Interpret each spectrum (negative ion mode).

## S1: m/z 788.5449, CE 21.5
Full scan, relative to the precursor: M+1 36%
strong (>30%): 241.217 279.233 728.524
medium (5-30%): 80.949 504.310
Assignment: Level 3: PC 15:0_18:2 | C41H78NO8P | [M+HCOO]-. Double-bond positions are not determined. Elutes at 11.4 min.
Peaks:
- 241.217 = C15H29O2-
- 279.233 = C18H31O2-
- 504.310 = C25H47NO7P-
- 728.524 = C40H75NO8P- (loss of C2H4O2)

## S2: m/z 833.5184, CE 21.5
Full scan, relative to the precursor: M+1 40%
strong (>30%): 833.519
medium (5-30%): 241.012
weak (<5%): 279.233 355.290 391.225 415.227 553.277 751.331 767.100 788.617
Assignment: Ion C43H78O13P-, likely [M-H]- of C43H79O13P; structure open. Likely class: Glycerophospholipids. Estimated probability 0.95. Elutes at 11.4 min.
Peaks:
- 241.012 = C6H10O8P-
- 279.233 = C18H31O2-
- 391.225 = C19H36O6P-
- 415.227 = C28H31O3-
- 553.277 = C25H46O11P-
- 833.519 = precursor

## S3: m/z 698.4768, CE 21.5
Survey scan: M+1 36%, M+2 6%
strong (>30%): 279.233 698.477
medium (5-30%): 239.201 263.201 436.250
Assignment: [M-H]- of PE 15:1_18:2, C38H70NO8P (rule-based lipid annotation). Elutes at 11.4 min.
Peaks:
- 239.201 = C15H27O2-
- 263.201 = C17H27O2-
- 279.233 = C18H31O2-
- 698.477 = precursor

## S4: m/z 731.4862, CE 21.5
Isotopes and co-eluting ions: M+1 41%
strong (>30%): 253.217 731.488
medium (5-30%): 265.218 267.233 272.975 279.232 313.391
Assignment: Ion C39H72O10P-, likely [M-H]- of C39H73O10P; structure open. Likely class: Glycerophospholipids. Estimated probability 0.99. Elutes at 11.4 min.
Peaks:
- 253.217 = C16H29O2-
- 265.218 = C17H29O2-
- 267.233 = C17H31O2-
- 279.232 = C18H31O2-
- 731.488 = precursor

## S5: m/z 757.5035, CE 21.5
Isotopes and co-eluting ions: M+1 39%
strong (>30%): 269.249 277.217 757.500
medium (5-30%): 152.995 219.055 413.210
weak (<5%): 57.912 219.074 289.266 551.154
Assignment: Lipid: PG 17:0_18:3 (C41H75O10P, [M-H]-). Elutes at 11.4 min.
Peaks:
- 269.249 = C17H33O2-
- 277.217 = C18H29O2-
- 413.210 = C21H34O6P-
- 757.500 = precursor

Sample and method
Organism or sample type: Solanum lycopersicum
MS platform: Thermo Q Exactive Plus Orbitrap
Method: C30 reversed phase, negative mode
Treatment: hypoxia (48 h waterlogging)
Strain: Moneymaker
Material: roots
Extract: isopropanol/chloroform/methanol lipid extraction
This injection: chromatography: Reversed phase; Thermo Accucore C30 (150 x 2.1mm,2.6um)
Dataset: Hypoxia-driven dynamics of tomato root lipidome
